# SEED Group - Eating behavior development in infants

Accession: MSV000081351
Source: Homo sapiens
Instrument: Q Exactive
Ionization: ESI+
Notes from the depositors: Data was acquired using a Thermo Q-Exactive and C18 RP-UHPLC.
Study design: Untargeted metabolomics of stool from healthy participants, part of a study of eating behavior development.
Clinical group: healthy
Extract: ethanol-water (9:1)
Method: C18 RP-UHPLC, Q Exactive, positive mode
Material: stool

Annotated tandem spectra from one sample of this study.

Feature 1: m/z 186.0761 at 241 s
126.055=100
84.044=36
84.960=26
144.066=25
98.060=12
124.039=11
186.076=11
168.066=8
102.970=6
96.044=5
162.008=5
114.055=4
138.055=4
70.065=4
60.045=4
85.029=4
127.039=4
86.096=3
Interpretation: Composition C8H12NO4+; not identified further. Estimated probability 1.00.
Possible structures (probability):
- CC(=O)NC1C2OCC(O2)C(O)C1O as [M+H-H2O]+ (6%)
- N-acetylglucosamine, CC(=O)NC1C(O)OC(CO)C(O)C1O as [M+H-2H2O]+ (5%)
- CC(=O)NC1=CC(O)C(CO)OC1O as [M+H-H2O]+ (3%)
- none of these (86%)
Assigned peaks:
- 84.044 C4H6NO+ (loss of C4H6O3)
- 96.044 C5H6NO+ (loss of C3H6O3)
- 98.060 C5H8NO+ (loss of C3H4O3)
- 114.055 C5H8NO2+ (loss of C3H4O2)
- 124.039 C6H6NO2+ (loss of C2H6O2)
- 126.055 C6H8NO2+ (loss of C2H4O2)
- 144.066 C6H10NO3+ (loss of C2H2O)
- 168.066 C8H10NO3+ (loss of H2O)
- 186.076 C8H12NO4+ precursor

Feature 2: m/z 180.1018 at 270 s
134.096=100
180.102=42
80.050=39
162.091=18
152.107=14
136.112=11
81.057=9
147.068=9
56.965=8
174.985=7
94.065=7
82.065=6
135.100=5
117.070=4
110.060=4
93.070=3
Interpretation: C10H14NO2+; most likely C10H13NO2 as [M+H]+. No structure assigned. Estimated probability 0.90.
Assigned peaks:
- 80.050 C5H6N+ (loss of C5H8O2)
- 82.065 C5H8N+ (loss of C5H6O2)
- 94.065 C6H8N+ (loss of C4H6O2)
- 110.060 C6H8NO+ (loss of C4H6O)
- 117.070 C9H9+ (loss of CH5NO2)
- 134.096 C9H12N+ (loss of CH2O2)
- 136.112 C9H14N+ (loss of CO2)
- 152.107 C9H14NO+ (loss of CO)
- 162.091 C10H12NO+ (loss of H2O)
- 180.102 C10H14NO2+ precursor

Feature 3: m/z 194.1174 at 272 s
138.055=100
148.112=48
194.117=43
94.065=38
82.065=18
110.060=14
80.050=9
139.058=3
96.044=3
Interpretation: C11H16NO2+; most likely C11H15NO2 as [M+H]+. No structure assigned. Estimated probability 0.95.
Assigned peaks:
- 80.050 C5H6N+ (loss of C6H10O2)
- 82.065 C5H8N+ (loss of C6H8O2)
- 94.065 C6H8N+ (loss of C5H8O2)
- 110.060 C6H8NO+ (loss of C5H8O)
- 138.055 C7H8NO2+ (loss of C4H8)
- 148.112 C10H14N+ (loss of CH2O2)
- 194.117 C11H16NO2+ precursor

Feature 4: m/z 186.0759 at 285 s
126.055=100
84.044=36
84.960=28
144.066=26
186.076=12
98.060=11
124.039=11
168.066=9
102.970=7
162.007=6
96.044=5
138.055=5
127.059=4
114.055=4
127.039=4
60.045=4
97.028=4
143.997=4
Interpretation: Composition C8H12NO4+; not identified further. Estimated probability 1.00.
Possible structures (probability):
- CC(=O)NC1C2OCC(O2)C(O)C1O as [M+H-H2O]+ (6%)
- N-acetylglucosamine, CC(=O)NC1C(O)OC(CO)C(O)C1O as [M+H-2H2O]+ (5%)
- CC(=O)NC1=CC(O)C(CO)OC1O as [M+H-H2O]+ (3%)
- none of these (86%)
Assigned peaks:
- 84.044 C4H6NO+ (loss of C4H6O3)
- 96.044 C5H6NO+ (loss of C3H6O3)
- 98.060 C5H8NO+ (loss of C3H4O3)
- 124.039 C6H6NO2+ (loss of C2H6O2)
- 126.055 C6H8NO2+ (loss of C2H4O2)
- 138.055 C7H8NO2+ (loss of CH4O2)
- 144.066 C6H10NO3+ (loss of C2H2O)
- 168.066 C8H10NO3+ (loss of H2O)
- 186.076 C8H12NO4+ precursor

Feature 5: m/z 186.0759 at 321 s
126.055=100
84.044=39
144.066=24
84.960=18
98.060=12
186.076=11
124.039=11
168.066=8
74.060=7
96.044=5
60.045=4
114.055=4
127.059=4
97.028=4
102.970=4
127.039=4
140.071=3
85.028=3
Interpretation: Composition C8H12NO4+; not identified further. Estimated probability 1.00.
Possible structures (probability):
- CC(=O)NC1C2OCC(O2)C(O)C1O as [M+H-H2O]+ (6%)
- N-acetylglucosamine, CC(=O)NC1C(O)OC(CO)C(O)C1O as [M+H-2H2O]+ (5%)
- CC(=O)NC1=CC(O)C(CO)OC1O as [M+H-H2O]+ (3%)
- none of these (86%)
Assigned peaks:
- 60.045 C2H6NO+ (loss of C6H6O3)
- 74.060 C3H8NO+ (loss of C5H4O3)
- 84.044 C4H6NO+ (loss of C4H6O3)
- 96.044 C5H6NO+ (loss of C3H6O3)
- 98.060 C5H8NO+ (loss of C3H4O3)
- 124.039 C6H6NO2+ (loss of C2H6O2)
- 126.055 C6H8NO2+ (loss of C2H4O2)
- 144.066 C6H10NO3+ (loss of C2H2O)
- 168.066 C8H10NO3+ (loss of H2O)
- 186.076 C8H12NO4+ precursor

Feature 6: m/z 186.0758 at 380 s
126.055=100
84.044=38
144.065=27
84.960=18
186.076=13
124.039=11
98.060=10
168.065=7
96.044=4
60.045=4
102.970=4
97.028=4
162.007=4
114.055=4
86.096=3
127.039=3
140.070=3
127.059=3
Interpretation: Composition C8H12NO4+; not identified further. Estimated probability 1.00.
Possible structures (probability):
- CC(=O)NC1C2OCC(O2)C(O)C1O as [M+H-H2O]+ (6%)
- N-acetylglucosamine, CC(=O)NC1C(O)OC(CO)C(O)C1O as [M+H-2H2O]+ (5%)
- CC(=O)NC1=CC(O)C(CO)OC1O as [M+H-H2O]+ (3%)
- none of these (86%)
Assigned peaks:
- 60.045 C2H6NO+ (loss of C6H6O3)
- 84.044 C4H6NO+ (loss of C4H6O3)
- 96.044 C5H6NO+ (loss of C3H6O3)
- 98.060 C5H8NO+ (loss of C3H4O3)
- 124.039 C6H6NO2+ (loss of C2H6O2)
- 126.055 C6H8NO2+ (loss of C2H4O2)
- 144.065 C6H10NO3+ (loss of C2H2O)
- 168.065 C8H10NO3+ (loss of H2O)
- 186.076 C8H12NO4+ precursor

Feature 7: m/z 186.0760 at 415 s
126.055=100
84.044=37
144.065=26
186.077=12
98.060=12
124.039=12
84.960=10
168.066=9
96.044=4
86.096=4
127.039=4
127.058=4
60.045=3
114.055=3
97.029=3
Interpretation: Composition C8H12NO4+; not identified further. Estimated probability 1.00.
Possible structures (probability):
- CC(=O)NC1C2OCC(O2)C(O)C1O as [M+H-H2O]+ (6%)
- N-acetylglucosamine, CC(=O)NC1C(O)OC(CO)C(O)C1O as [M+H-2H2O]+ (5%)
- CC(=O)NC1=CC(O)C(CO)OC1O as [M+H-H2O]+ (3%)
- none of these (86%)
Assigned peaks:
- 84.044 C4H6NO+ (loss of C4H6O3)
- 96.044 C5H6NO+ (loss of C3H6O3)
- 98.060 C5H8NO+ (loss of C3H4O3)
- 124.039 C6H6NO2+ (loss of C2H6O2)
- 126.055 C6H8NO2+ (loss of C2H4O2)
- 144.065 C6H10NO3+ (loss of C2H2O)
- 168.066 C8H10NO3+ (loss of H2O)
- 186.077 C8H12NO4+ precursor

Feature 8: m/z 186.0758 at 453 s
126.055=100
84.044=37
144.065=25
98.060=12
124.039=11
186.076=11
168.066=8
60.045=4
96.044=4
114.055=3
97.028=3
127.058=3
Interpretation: Composition C8H12NO4+; not identified further. Estimated probability 1.00.
Assigned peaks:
- 60.045 C2H6NO+ (loss of C6H6O3)
- 84.044 C4H6NO+ (loss of C4H6O3)
- 96.044 C5H6NO+ (loss of C3H6O3)
- 98.060 C5H8NO+ (loss of C3H4O3)
- 124.039 C6H6NO2+ (loss of C2H6O2)
- 126.055 C6H8NO2+ (loss of C2H4O2)
- 144.065 C6H10NO3+ (loss of C2H2O)
- 168.066 C8H10NO3+ (loss of H2O)
- 186.076 C8H12NO4+ precursor

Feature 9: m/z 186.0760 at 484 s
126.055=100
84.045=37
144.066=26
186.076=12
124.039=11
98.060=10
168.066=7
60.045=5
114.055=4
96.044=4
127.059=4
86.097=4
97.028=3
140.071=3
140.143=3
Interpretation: Composition C8H12NO4+; not identified further. Estimated probability 1.00.
Assigned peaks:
- 60.045 C2H6NO+ (loss of C6H6O3)
- 84.045 C4H6NO+ (loss of C4H6O3)
- 96.044 C5H6NO+ (loss of C3H6O3)
- 98.060 C5H8NO+ (loss of C3H4O3)
- 114.055 C5H8NO2+ (loss of C3H4O2)
- 124.039 C6H6NO2+ (loss of C2H6O2)
- 126.055 C6H8NO2+ (loss of C2H4O2)
- 144.066 C6H10NO3+ (loss of C2H2O)
- 168.066 C8H10NO3+ (loss of H2O)
- 186.076 C8H12NO4+ precursor

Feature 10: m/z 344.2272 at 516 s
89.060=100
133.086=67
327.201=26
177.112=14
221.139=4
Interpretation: C14H30O8, seen as [M+NH4]+; assigned to heptaethylene glycol, OCCOCCOCCOCCOCCOCCOCCO. Class: Organooxygen compounds. Estimated probability 0.96.
Possible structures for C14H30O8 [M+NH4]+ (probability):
- heptaethylene glycol, OCCOCCOCCOCCOCCOCCOCCO (96%)
- none of these (4%)
Assigned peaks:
- 89.060 C4H9O2+ (piece *CCOCCO)
- 177.112 C8H17O4+ (piece *CCOCCOCCOCCO)
- 327.201 C14H31O8+ (loss of NH3)

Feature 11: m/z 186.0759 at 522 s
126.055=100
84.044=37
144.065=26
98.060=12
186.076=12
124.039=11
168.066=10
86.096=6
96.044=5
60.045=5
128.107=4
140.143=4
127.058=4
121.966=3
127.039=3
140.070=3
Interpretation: Composition C8H12NO4+; not identified further. Estimated probability 1.00.
Assigned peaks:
- 60.045 C2H6NO+ (loss of C6H6O3)
- 84.044 C4H6NO+ (loss of C4H6O3)
- 86.096 C5H12N+ (loss of C3O4)
- 96.044 C5H6NO+ (loss of C3H6O3)
- 98.060 C5H8NO+ (loss of C3H4O3)
- 124.039 C6H6NO2+ (loss of C2H6O2)
- 126.055 C6H8NO2+ (loss of C2H4O2)
- 144.065 C6H10NO3+ (loss of C2H2O)
- 168.066 C8H10NO3+ (loss of H2O)
- 186.076 C8H12NO4+ precursor

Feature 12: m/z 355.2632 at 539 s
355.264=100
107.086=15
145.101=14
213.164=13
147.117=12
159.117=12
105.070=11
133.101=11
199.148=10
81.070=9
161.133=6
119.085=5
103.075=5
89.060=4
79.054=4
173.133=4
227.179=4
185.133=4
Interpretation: C24H35O2+; most likely C24H38O4 as [M+H-2H2O]+. No structure assigned. Class: Steroids and steroid derivatives. Estimated probability 0.82.
Possible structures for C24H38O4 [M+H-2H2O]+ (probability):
- Apocholic acid, CC(CCC(=O)O)C1CCC2=C3CCC4CC(O)CCC4(C)C3CC(O)C21C (19%)
- CC(CCC(=O)O)C1CCC2C3C(O)CC4CCC=CC4(C)C3CC(O)C12C (11%)
- none of these (70%)
Assigned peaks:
- 79.054 C6H7+
- 81.070 C6H9+
- 103.075 C5H11O2+
- 105.070 C8H9+
- 107.086 C8H11+
- 119.085 C9H11+
- 145.101 C11H13+
- 147.117 C11H15+
- 159.117 C12H15+ (loss of C12H20O2)
- 161.133 C12H17+ (loss of C12H18O2)
- 173.133 C13H17+ (loss of C11H18O2)
- 185.133 C14H17+ (loss of C10H18O2)
- 199.148 C15H19+ (loss of C9H16O2)
- 213.164 C16H21+ (loss of C8H14O2)
- 227.179 C17H23+ (loss of C7H12O2)
- 355.264 C24H35O2+ precursor

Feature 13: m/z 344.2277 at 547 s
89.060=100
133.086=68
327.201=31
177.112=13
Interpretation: C14H30O8, seen as [M+NH4]+; assigned to heptaethylene glycol, OCCOCCOCCOCCOCCOCCOCCO. Estimated probability 0.96.
Possible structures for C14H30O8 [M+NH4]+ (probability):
- heptaethylene glycol, OCCOCCOCCOCCOCCOCCOCCO (96%)
- none of these (4%)
Assigned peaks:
- 89.060 C4H9O2+ (piece *CCOCCO)
- 177.112 C8H17O4+ (piece *CCOCCOCCOCCO)
- 327.201 C14H31O8+ (loss of NH3)

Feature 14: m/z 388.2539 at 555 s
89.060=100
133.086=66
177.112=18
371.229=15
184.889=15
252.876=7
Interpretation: C16H34O9, seen as [M+NH4]+; assigned to Octaethylene glycol, OCCOCCOCCOCCOCCOCCOCCOCCO. Class: Organooxygen compounds. Estimated probability 0.91.
Possible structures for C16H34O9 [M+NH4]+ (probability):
- Octaethylene glycol, OCCOCCOCCOCCOCCOCCOCCOCCO (91%)
- none of these (9%)
Assigned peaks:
- 89.060 C4H9O2+ (piece *CCOCCO)
- 177.112 C8H17O4+ (piece *CCOCCOCCOCCO)
- 371.229 C16H35O9+ (loss of NH3)

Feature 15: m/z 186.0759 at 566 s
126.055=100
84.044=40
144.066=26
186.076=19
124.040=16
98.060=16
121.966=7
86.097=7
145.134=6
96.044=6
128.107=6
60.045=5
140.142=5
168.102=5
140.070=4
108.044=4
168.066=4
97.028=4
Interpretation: Composition C8H12NO4+; not identified further. Estimated probability 1.00.
Possible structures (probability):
- CC(=O)NC1C2OCC(O2)C(O)C1O as [M+H-H2O]+ (6%)
- N-acetylglucosamine, CC(=O)NC1C(O)OC(CO)C(O)C1O as [M+H-2H2O]+ (5%)
- CC(=O)NC1=CC(O)C(CO)OC1O as [M+H-H2O]+ (3%)
- none of these (86%)
Assigned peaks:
- 60.045 C2H6NO+ (loss of C6H6O3)
- 84.044 C4H6NO+ (loss of C4H6O3)
- 86.097 C5H12N+ (loss of C3O4)
- 96.044 C5H6NO+ (loss of C3H6O3)
- 98.060 C5H8NO+ (loss of C3H4O3)
- 108.044 C6H6NO+ (loss of C2H6O3)
- 124.040 C6H6NO2+ (loss of C2H6O2)
- 126.055 C6H8NO2+ (loss of C2H4O2)
- 140.070 C7H10NO2+ (loss of CH2O2)
- 144.066 C6H10NO3+ (loss of C2H2O)
- 186.076 C8H12NO4+ precursor
